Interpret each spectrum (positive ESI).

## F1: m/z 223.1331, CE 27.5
223.1329:10000 = C13H19O3+ precursor
67.0551:2820 = C5H7+
95.0497:2791 = C6H7O+
81.0706:2549 = C6H9+
91.0548:2380 = C7H7+
79.0550:2170 = C6H7+
205.1223:2090 = C13H17O2+ loss of H2O
93.0705:2020 = C7H9+
117.0702:1780 = C9H9+
83.0499:1560 = C5H7O+
159.1170:1500 = C12H15+ loss of CH2O2 + H2O
131.0857:1410 = C10H11+ loss of C3H8O3
55.0551:1290 = C4H7+
81.0342:1270 = C5H5O+
Best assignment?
The ion is C13H19O3+. Estimated probability 0.99.

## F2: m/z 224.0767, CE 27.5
189.0395:10000 = C7H9O6+ loss of H2O + NH3
164.0706:8989
157.0134:5688 = C6H5O5+ loss of CH9NO2
115.0393:5669 = C5H7O3+
101.0238:4551 = C4H5O3+
129.0184:4250 = C5H5O4+ loss of C2H9NO3
161.0445:3420 = C6H9O5+ loss of CH5NO2
57.0343:3059 = C3H5O+
143.0339:2981 = C6H7O4+ loss of CH7NO3
85.0291:2220 = C4H5O2+
119.0192:2220
87.0447:2010 = C4H7O2+
73.0290:1770 = C3H5O2+
178.0863:1760
Identity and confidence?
The ion is C7H14NO7+. Estimated probability 0.94.

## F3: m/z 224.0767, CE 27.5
129.0186:10000 = C5H5O4+ loss of C2H9NO3
189.0393:9209 = C7H9O6+ loss of H2O + NH3
94.9303:9038
115.0393:8208 = C5H7O3+
161.0447:8008 = C6H9O5+ loss of CH5NO2
143.0341:6221 = C6H7O4+ loss of CH7NO3
101.0237:4919 = C4H5O3+
157.0136:4819 = C6H5O5+ loss of CH9NO2
73.0292:3491 = C3H5O2+
58.0298:2661
152.8968:2520
Identity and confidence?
The ion is C7H14NO7+. Estimated probability 1.00.

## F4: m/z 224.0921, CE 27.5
164.0706:10000 = C9H10NO2+ loss of C2H4O2
224.0921:1910 = C11H14NO4+ precursor
137.0598:840 = C8H9O2+ loss of C3H5NO2
Annotation?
Likely formula C11H13NO4 ([M+H]+, ion C11H14NO4+). Estimated probability 0.71.

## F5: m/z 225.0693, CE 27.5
208.0428:10000 = C10H10NO2S+ loss of NH3
149.0057:3569 = C8H5OS+ loss of C2H8N2O
180.0481:1410 = C9H10NOS+ loss of CH3NO
166.0324:1310 = C8H8NOS+ loss of C2H5NO
147.0678:620
225.0697:410 = C10H13N2O2S+ precursor
What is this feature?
Likely formula C10H12N2O2S ([M+H]+, ion C10H13N2O2S+). Estimated probability 0.91.
Ranked candidates for C10H12N2O2S [M+H]+: NCCc1cc(O)c2c(c1)SCC(=O)N2 (in silico), p=0.06; NCCc1cc(O)c2c(c1)SC(=O)CN2 (in silico), p=0.04; NCCc1ccc(O)c2c1SC(C=O)N2, p=0.03; NCCc1ccc(O)c2c1SCC(=O)N2 (in silico), p=0.03; not listed, p=0.84

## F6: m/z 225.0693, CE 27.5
208.0428:10000 = C10H10NO2S+ loss of NH3
149.0057:3650 = C8H5OS+ loss of C2H8N2O
180.0479:1300 = C9H10NOS+ loss of CH3NO
166.0322:1230 = C8H8NOS+ loss of C2H5NO
147.0678:670
134.0602:420 = C8H8NO+ loss of C2H5NOS
What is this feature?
Likely formula C10H12N2O2S ([M+H]+, ion C10H13N2O2S+). Estimated probability 0.91.
Ranked candidates for C10H12N2O2S [M+H]+: NCCc1cc(O)c2c(c1)SCC(=O)N2 (in silico), p=0.06; NCCc1cc(O)c2c(c1)SC(=O)CN2 (in silico), p=0.04; NCCc1ccc(O)c2c1SC(C=O)N2, p=0.03; NCCc1ccc(O)c2c1SCC(=O)N2 (in silico), p=0.03; not listed, p=0.84

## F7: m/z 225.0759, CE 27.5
207.0652:10000 = C11H11O4+ loss of H2O
175.0390:6948 = C10H7O3+ loss of CH6O2
119.0494:5049 = C8H7O+
91.0548:4939 = C7H7+ benzyl/tropylium
147.0441:4509 = C9H7O2+ coumaroyl acylium
192.0417:2350 = C10H8O4+•
149.0233:770 = C8H5O3+ loss of C3H8O2
157.0400:610
208.0428:570
164.0469:540
193.0496:540
118.0416:530
179.0702:460 = C10H11O3+ loss of CH2O2
95.0496:450 = C6H7O+
What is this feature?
Level 2: Sinapic acid | C11H12O5 | [M+H]+ | COc1cc(C=CC(=O)O)cc(OC)c1O. (Phenylpropanoids and polyketides > Cinnamic acids and derivatives).

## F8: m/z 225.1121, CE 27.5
133.1013:10000 = C10H13+ loss of C2H4O4
105.0703:9790 = C8H9+
161.0962:9648 = C11H13O+ loss of CH2O2 + H2O
81.0706:4341 = C6H9+
93.0705:4280 = C7H9+
91.0548:3730 = C7H7+
107.0860:3401 = C8H11+
99.0445:2939 = C5H7O2+
179.1069:2360 = C11H15O2+ loss of CH2O2
79.0549:2240 = C6H7+
97.0289:2061 = C5H5O2+
189.0910:2020 = C12H13O2+ loss of 2 H2O
71.0499:1689 = C4H7O+
163.1116:1689 = C11H15O+ loss of CH2O3
Best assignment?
Likely formula C12H16O4 ([M+H]+, ion C12H17O4+). Estimated probability 0.88.

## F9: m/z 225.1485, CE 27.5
149.0962:10000 = C10H13O+ loss of C3H8O2
121.1015:4221 = C9H13+
137.0961:2720 = C9H13O+ loss of C4H8O2
189.1273:2469 = C13H17O+ loss of 2 H2O
71.0499:1650
105.0703:1620 = C8H9+
93.0704:1440 = C7H9+
109.1016:1340 = C8H13+
119.0857:1340 = C9H11+
147.1167:1331 = C11H15+ loss of C2H6O3
207.1382:1120 = C13H19O2+ loss of H2O
225.1488:1120 = C13H21O3+ precursor
107.0859:1040 = C8H11+
99.0446:1020 = C5H7O2+
What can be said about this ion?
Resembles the [M+H]+ spectrum of 7-methylidene-10-oxo-4-propan-2-ylundec-5-enoic acid (C=C(C=CC(CCC(=O)O)C(C)C)CCC(C)=O, m/z 253.1798); the precursor differs by -C2H4. 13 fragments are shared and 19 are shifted. That gives C13H20O3 ([M+H]+). The link is tentative.

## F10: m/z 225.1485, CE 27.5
95.0861:10000 = C7H11+
123.0807:3711 = C8H11O+
149.0964:2040 = C10H13O+ loss of C3H8O2
67.0550:1860 = C5H7+
85.0654:1281 = C5H9O+
135.1171:1270 = C10H15+ loss of C3H6O3
119.0856:1260 = C9H11+
113.0597:840
121.1013:790 = C9H13+
107.0860:750 = C8H11+
141.0912:660 = C8H13O2+ loss of C5H8O
207.1383:650 = C13H19O2+ loss of H2O
93.0704:630 = C7H9+
105.0704:600 = C8H9+
Identity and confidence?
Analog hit: a known compound | CC(=O)CCCCC(=O)CCCCC(=O)O | [M+H-H2O]+ | delta +14.0157 | +CH2. (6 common, 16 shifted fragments) Ion formula C13H21O3+. The scaffold is a hypothesis.

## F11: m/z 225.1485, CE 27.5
85.0290:10000 = C4H5O2+
123.1170:8252 = C9H15+
207.1380:1990 = C13H19O2+ loss of H2O
81.0705:1600 = C6H9+
109.1015:1040 = C8H13+
149.0958:680 = C10H13O+ loss of C3H8O2
121.1016:590 = C9H13+
189.1268:500 = C13H17O+ loss of 2 H2O
67.0551:470 = C5H7+
107.0859:440 = C8H11+
225.1487:440 = C13H21O3+ precursor
119.0857:420 = C9H11+
125.0600:410 = C7H9O2+
What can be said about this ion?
The ion is C13H21O3+. Estimated probability 1.00.

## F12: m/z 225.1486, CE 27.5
123.0807:10000 = C8H11O+
225.1488:3401 = C13H21O3+ precursor
71.0499:2891 = C4H7O+
107.0860:2800 = C8H11+
149.0961:2590 = C10H13O+ loss of C3H8O2
83.0498:2529 = C5H7O+
121.1015:2380 = C9H13+
109.0653:2271 = C7H9O+
207.1380:2260 = C13H19O2+ loss of H2O
99.0810:2090 = C6H11O+
99.0445:2050 = C5H7O2+
95.0862:1860 = C7H11+
147.1170:1780 = C11H15+ loss of C2H6O3
81.0706:1750 = C6H9+
What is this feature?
Likely formula C13H20O3 ([M+H]+, ion C13H21O3+). Estimated probability 0.82.

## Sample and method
Study organism: Sagittaria trifolia
Mass spectrometer: Q Exactive
Data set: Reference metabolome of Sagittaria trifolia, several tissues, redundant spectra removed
